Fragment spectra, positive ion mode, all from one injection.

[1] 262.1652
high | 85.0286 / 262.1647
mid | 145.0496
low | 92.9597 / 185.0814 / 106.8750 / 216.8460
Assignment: Ion formula C12H24NO5+; adduct and structure open. Likely class: Fatty Acyls. RT = 24 s

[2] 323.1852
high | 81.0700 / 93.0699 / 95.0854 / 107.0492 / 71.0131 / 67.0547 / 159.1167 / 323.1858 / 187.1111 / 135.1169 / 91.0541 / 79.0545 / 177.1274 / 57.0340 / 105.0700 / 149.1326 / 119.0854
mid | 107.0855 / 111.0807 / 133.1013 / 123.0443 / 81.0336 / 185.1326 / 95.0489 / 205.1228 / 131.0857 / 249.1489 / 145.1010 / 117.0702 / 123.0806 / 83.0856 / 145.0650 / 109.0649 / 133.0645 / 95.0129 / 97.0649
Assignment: Ion formula C18H27O5+; adduct and structure open. RT = 262 s

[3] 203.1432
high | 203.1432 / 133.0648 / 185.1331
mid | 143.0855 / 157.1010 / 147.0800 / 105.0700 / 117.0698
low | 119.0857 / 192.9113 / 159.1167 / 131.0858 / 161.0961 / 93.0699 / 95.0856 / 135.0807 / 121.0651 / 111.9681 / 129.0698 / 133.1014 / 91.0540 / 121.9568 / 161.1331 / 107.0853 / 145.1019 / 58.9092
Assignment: Ion formula C14H19O+; adduct and structure open. RT = 298 s

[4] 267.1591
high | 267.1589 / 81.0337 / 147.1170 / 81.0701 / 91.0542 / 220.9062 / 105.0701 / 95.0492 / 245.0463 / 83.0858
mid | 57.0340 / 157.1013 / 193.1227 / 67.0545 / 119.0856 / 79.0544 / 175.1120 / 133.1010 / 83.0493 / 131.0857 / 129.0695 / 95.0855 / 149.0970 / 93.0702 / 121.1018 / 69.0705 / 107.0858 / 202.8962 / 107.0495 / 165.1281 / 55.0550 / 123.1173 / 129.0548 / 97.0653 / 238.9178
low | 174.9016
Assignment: Ion formula C15H23O4+; adduct and structure open. RT = 324 s.
Structure candidates for C15H24O5 [M+H-H2O]+, most likely first: 0.13 O=C(CCCCCCCc1ccco1)OCC(O)CO (in silico); 0.06 CCC=CCC1C(=O)CCC1CC(=O)OCC(O)CO; 0.81 other

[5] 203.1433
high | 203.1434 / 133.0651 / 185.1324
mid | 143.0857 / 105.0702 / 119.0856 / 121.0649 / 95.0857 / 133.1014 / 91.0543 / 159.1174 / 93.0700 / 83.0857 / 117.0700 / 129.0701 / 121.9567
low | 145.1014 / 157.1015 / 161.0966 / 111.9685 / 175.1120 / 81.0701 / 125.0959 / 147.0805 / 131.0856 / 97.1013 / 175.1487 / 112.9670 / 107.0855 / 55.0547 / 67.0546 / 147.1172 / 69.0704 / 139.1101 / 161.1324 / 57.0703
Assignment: Ion formula C14H19O+; adduct and structure open. RT = 357 s

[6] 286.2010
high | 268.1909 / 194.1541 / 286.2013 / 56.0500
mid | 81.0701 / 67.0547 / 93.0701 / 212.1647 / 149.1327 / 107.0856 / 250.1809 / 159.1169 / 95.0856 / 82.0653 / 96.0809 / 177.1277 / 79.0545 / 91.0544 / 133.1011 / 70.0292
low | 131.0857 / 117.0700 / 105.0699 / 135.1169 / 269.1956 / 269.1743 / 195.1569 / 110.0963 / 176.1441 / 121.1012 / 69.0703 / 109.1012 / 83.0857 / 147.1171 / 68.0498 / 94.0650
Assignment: Ion formula C15H28NO4+; adduct and structure open. RT = 358 s

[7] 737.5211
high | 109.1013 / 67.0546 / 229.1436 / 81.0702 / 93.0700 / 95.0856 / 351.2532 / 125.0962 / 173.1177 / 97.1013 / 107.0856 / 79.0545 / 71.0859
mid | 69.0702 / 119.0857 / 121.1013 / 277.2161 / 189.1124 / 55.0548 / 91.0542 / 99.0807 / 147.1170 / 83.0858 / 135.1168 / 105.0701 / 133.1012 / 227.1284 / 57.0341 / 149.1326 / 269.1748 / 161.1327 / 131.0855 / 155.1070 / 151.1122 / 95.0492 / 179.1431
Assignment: Ion formula C42H73O10+; adduct and structure open. RT = 360 s

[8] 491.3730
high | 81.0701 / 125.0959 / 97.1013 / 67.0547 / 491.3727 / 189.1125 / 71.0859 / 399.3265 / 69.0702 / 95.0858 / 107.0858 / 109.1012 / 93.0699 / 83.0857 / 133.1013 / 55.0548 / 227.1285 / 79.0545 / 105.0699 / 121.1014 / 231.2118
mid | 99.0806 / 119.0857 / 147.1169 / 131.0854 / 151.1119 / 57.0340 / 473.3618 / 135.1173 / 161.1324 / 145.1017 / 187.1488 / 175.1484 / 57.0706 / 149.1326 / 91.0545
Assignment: Ion formula C30H51O5+; adduct and structure open. RT = 362 s

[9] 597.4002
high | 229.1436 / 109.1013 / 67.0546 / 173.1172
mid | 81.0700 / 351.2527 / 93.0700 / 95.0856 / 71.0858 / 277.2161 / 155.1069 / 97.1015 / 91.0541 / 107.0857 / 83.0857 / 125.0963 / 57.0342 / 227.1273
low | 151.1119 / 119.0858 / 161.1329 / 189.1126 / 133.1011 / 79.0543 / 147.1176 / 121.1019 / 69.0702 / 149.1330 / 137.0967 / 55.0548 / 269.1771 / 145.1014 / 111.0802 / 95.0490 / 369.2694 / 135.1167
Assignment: Ion formula C33H57O9+; adduct and structure open. RT = 362 s

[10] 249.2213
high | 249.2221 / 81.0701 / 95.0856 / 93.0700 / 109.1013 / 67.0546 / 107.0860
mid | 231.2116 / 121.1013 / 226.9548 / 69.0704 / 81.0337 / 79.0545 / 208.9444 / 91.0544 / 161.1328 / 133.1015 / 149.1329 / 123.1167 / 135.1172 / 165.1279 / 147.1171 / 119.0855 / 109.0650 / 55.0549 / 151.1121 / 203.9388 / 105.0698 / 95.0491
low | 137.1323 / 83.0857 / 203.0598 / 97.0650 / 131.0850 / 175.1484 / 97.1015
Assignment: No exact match. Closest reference: FA 18:3;O ([M+H-H2O]+ 277.2162), shifted by -27.9949 (-CO). That gives C17H29O+. The formula is firmer than the structure. RT = 368 s

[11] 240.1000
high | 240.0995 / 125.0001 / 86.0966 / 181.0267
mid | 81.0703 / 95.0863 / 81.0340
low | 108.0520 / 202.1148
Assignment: Ion formula C8H19NO5P+; adduct and structure open. Likely class: Organic phosphoric acids and derivatives. Possibly formed in the source. RT = 377 s

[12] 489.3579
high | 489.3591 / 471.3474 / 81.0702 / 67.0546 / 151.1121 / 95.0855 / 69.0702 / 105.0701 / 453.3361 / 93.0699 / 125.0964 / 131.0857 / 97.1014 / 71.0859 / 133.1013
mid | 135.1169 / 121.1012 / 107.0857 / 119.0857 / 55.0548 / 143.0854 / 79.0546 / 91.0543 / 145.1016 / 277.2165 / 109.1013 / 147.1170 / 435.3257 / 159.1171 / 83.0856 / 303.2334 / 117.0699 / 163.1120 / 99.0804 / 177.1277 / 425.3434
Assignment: Ion formula C30H49O5+; adduct and structure open. RT = 387 s

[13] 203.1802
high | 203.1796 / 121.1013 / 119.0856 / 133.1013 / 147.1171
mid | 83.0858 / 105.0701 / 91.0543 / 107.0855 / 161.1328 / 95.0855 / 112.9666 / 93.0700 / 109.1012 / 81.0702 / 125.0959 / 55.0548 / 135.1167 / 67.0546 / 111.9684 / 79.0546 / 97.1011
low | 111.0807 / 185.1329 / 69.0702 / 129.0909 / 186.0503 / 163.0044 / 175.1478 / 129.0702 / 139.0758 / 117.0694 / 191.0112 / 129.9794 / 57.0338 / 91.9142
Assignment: Ion formula C15H23+; adduct and structure open. RT = 440 s

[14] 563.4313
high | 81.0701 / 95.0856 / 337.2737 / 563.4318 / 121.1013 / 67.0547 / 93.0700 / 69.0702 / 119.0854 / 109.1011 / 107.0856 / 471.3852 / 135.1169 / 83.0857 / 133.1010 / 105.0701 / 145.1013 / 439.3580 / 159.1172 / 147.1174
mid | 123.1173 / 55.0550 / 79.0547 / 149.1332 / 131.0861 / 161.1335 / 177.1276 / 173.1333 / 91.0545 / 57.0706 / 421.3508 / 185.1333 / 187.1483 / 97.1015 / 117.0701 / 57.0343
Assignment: Ion formula probably C34H59O6+. RT = 443 s

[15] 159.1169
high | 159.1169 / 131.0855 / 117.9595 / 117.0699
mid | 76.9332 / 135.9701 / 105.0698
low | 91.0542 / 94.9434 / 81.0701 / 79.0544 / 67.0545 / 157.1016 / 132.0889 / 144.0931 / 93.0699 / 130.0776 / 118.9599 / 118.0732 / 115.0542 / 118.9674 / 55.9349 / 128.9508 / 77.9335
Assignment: Ion formula C12H15+; adduct and structure open. RT = 443 s

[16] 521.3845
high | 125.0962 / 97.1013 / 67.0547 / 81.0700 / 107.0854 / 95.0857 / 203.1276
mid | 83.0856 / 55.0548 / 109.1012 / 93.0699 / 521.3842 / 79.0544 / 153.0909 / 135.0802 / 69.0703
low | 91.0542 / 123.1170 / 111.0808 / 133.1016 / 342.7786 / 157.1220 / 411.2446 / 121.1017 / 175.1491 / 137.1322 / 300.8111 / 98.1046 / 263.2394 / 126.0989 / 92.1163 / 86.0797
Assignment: C31H53O6+ fits the precursor and fragments; [M+H]+ of C31H52O6. Structure not assigned. RT = 443 s

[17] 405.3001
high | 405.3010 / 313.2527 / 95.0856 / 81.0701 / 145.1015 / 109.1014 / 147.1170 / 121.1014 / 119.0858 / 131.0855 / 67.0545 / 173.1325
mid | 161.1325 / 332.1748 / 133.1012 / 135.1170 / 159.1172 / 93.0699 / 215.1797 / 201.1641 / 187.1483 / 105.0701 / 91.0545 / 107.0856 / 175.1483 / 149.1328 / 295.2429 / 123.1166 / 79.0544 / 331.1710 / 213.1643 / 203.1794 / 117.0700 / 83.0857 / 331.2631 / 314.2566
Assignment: Ion formula C25H41O4+; adduct and structure open. Likely class: Glycerolipids. RT = 446 s

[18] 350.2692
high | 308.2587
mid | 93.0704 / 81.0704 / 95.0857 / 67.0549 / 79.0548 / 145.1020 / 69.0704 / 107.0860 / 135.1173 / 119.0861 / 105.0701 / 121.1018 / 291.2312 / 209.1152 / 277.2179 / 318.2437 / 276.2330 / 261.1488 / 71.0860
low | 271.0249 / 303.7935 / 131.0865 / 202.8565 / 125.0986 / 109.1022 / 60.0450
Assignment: Ion formula C21H36NO3+; adduct and structure open. RT = 455 s

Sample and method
Organism: Mus musculus
Instrument: Q Exactive
Sample: method: C18 reverse phase, positive ESI, Q Exactive; sex: female; extract: methanol-water (1:1)
Study: ABX 3D Mouse Plates 17-21
Tags: Antibiotics, mouse models
